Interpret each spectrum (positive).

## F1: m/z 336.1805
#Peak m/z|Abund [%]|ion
336.181|100|precursor
319.154|5|C18H23O5+
318.171|11|C18H24NO4+
308.185|8|C17H26NO4+
304.155|2|C17H22NO4+
304.118|3|
301.144|2|C18H21O4+
273.148|2|C17H21O3+
258.113|1|C15H16NO3+
167.034|11|C8H7O4+
166.050|17|C8H8NO3+
164.144|4|C11H18N+
149.023|3|C8H5O3+
148.039|2|C8H6NO2+
139.039|7|C7H7O3+
138.055|5|C7H8NO2+
118.032|2|
111.044|3|C6H7O2+
107.086|2|C8H11+
95.086|2|C7H11+
93.070|2|C7H9+
81.070|2|C6H9+
Assignment: The ion is C18H26NO5+. Observed at 6.9 min.

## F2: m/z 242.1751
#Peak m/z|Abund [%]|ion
225.149|3|
210.149|100|C12H20NO2+
207.138|4|
193.086|6|
182.154|25|C11H20NO+
182.118|46|C10H16NO2+
175.076|6|
165.092|3|
147.080|6|C10H11O+
140.071|4|C7H10NO2+
129.055|3|
128.071|37|C6H10NO2+
126.055|17|C6H8NO2+
119.086|3|
115.076|3|
114.055|4|
111.044|17|C6H7O2+
105.070|3|
100.112|15|C6H14N+
100.076|12|C5H10NO+
97.065|3|
83.086|6|C6H11+
Assignment: The ion is C13H24NO3+. Likely class: Fatty Acyls. Observed at 7.0 min.

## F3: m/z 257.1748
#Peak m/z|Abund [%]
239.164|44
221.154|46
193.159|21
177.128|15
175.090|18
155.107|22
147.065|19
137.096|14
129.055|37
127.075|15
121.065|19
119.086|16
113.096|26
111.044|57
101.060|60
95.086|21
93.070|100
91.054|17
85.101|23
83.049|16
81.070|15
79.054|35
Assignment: Unknown. Observed at 7.0 min.

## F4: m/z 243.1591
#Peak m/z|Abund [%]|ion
225.148|10|
183.102|12|C10H15O3+
179.071|11|
169.122|23|C10H17O2+
165.128|100|C11H17O+
151.112|46|C10H15O+
151.075|21|
147.117|20|C11H15+
141.127|46|C9H17O+
133.101|22|C10H13+
133.065|10|C9H9O+
123.081|11|C8H11O+
113.060|9|C6H9O2+
109.101|15|C8H13+
109.065|12|C7H9O+
107.085|9|C8H11+
105.070|14|C8H9+
99.081|12|C6H11O+
95.086|14|C7H11+
95.049|11|C6H7O+
81.070|13|C6H9+
81.034|15|C5H5O+
Assignment: Likely formula C13H22O4 ([M+H]+, ion C13H23O4+). Observed at 7.0 min.

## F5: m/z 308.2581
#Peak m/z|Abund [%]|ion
308.258|100|precursor
291.159|5|
290.145|4|
276.124|6|
273.150|4|
248.128|7|
240.196|83|C14H26NO2+
238.180|35|C14H24NO2+
184.134|18|C10H18NO2+
172.133|39|C9H18NO2+
170.118|36|C9H16NO2+
166.159|4|C11H20N+
158.081|15|
130.086|9|C6H12NO2+
116.071|38|C5H10NO2+
104.071|52|C4H10NO2+
102.055|8|C4H8NO2+
98.060|17|C5H8NO+
91.054|4|C7H7+
87.044|14|C4H7O2+
86.060|4|C4H8NO+
84.081|5|C5H10N+
Assignment: The ion is C19H34NO2+. Observed at 7.0 min.

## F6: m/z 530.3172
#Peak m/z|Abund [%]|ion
530.320|4|precursor
161.081|11|C7H13O4+
117.055|100|C5H9O3+
115.075|27|C6H11O2+
Assignment: Likely formula C23H44O12 ([M+NH4]+, ion C23H48NO12+). Likely class: Carboxylic acids and derivatives. Observed at 7.0 min.
Ranked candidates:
C=COCCOCCOCCOCCOCCOCCOCCOCCOCCOCC(=O)OC as [M+NH4]+ 39%
COC(=O)COCCOCCOCCOCCOCCOCCOCCOCCOCCOCCN as [M+H]+ 3%
COC(=O)COCCOCCOCCOCCOCCOCCOCCOCC(=O)OC(C)(C)C as [M+NH4]+ 3%
none of these 55%

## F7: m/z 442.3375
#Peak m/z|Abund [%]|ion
425.310|10|C21H45O8+
407.166|9|
393.152|9|
375.140|7|
347.149|8|
329.138|5|
315.122|6|
233.175|14|C12H25O4+
175.133|42|C9H19O3+
159.102|6|C8H15O3+
155.107|7|C9H15O2+
143.107|23|C8H15O2+
133.086|11|C6H13O3+
127.075|64|C7H11O2+
117.091|100|C6H13O2+
117.055|48|C5H9O3+
115.075|20|C6H11O2+
111.080|12|C7H11O+
99.080|6|C6H11O+
99.044|9|C5H7O2+
89.060|17|C4H9O2+
83.086|10|C6H11+
Assignment: Likely formula C21H44O8 ([M+NH4]+, ion C21H48NO8+). Observed at 7.0 min.

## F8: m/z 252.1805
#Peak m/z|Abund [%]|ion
235.154|10|C11H23O5+
179.091|11|C7H15O5+
119.070|2|
117.055|100|C5H9O3+
107.070|2|
103.075|8|C5H11O2+
101.096|2|
89.060|3|
87.044|3|
Assignment: The ion is C11H26NO5+. Likely class: Carboxylic acids and derivatives. Observed at 7.1 min.

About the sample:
Source given for the study: environmental samples
MS platform: Q Exactive
Extract: solid-phase extraction (PPL)
Material: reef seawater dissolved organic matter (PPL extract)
Setting: coral reef, Moorea
Data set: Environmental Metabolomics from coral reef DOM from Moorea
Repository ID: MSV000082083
